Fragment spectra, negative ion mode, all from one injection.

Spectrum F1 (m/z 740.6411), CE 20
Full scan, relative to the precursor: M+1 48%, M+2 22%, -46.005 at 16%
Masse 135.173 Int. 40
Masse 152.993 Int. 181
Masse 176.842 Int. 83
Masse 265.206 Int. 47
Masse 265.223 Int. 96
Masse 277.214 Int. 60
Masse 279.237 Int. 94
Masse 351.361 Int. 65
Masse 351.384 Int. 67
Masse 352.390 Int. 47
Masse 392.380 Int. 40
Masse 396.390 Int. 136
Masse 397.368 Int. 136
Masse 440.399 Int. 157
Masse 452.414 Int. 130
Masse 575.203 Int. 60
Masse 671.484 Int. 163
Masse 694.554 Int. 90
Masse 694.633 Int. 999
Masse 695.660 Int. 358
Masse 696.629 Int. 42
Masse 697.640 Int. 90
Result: The ion is C44H86NO7-. Likely class: Sphingolipids. RT 361 s.
Annotated peaks: 694.633 = C43H84NO5- loss of CH2O2; 397.368 = C25H49O3-; 351.361 = C24H47O-

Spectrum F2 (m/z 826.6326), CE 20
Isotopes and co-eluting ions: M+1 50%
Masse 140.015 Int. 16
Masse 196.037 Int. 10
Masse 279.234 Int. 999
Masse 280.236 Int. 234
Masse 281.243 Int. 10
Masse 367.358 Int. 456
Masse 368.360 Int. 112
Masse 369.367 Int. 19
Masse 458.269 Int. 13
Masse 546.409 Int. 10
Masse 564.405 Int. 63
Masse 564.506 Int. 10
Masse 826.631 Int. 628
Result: PE 18:2_24:0, C47H90NO8P, [M-H]-; phosphatidylethanolamine by its class-specific fragments. RT 362 s.
Annotated peaks: 826.631 = C47H89NO8P- (precursor); 564.405 = C29H59NO7P-; 367.358 = C24H47O2-; 279.234 = C18H31O2-

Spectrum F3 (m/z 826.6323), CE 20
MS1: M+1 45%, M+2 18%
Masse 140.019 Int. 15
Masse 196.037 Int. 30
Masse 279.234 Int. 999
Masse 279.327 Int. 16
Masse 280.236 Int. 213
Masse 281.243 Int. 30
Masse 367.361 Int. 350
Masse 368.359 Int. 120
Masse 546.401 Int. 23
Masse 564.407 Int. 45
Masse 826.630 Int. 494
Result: Lipid: PE 18:2_24:0 (C47H90NO8P, [M-H]-). RT 362 s.
Annotated peaks: 826.630 = C47H89NO8P- (precursor); 279.234 = C18H31O2-

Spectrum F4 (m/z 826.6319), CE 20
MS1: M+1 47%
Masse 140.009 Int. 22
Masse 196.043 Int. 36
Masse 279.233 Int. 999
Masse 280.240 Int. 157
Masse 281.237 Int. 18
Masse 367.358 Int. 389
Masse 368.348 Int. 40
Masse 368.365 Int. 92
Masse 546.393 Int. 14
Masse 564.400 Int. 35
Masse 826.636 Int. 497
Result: The ion is C47H89NO8P-. Likely class: Glycerophospholipids. RT 363 s.
Annotated peaks: 826.636 = C47H89NO8P- (precursor); 367.358 = C24H47O2-; 279.233 = C18H31O2-

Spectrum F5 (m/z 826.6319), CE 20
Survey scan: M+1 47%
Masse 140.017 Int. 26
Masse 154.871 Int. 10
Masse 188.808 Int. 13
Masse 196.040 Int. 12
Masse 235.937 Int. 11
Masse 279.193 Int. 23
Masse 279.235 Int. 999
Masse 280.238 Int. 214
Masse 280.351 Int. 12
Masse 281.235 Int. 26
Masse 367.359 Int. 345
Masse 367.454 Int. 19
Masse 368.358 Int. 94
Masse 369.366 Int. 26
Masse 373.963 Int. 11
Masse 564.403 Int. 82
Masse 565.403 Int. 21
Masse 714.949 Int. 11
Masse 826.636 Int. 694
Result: The ion is C47H89NO8P-. RT 363 s.
Annotated peaks: 826.636 = C47H89NO8P- (precursor); 564.403 = C29H59NO7P-; 367.359 = C24H47O2-; 279.235 = C18H31O2-

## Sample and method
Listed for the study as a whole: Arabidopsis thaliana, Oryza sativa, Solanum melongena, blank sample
Instrument: Waters XEVO-G2QTOF
Study: A lipidome atlas in MS-DIAL 4 (Plants study)
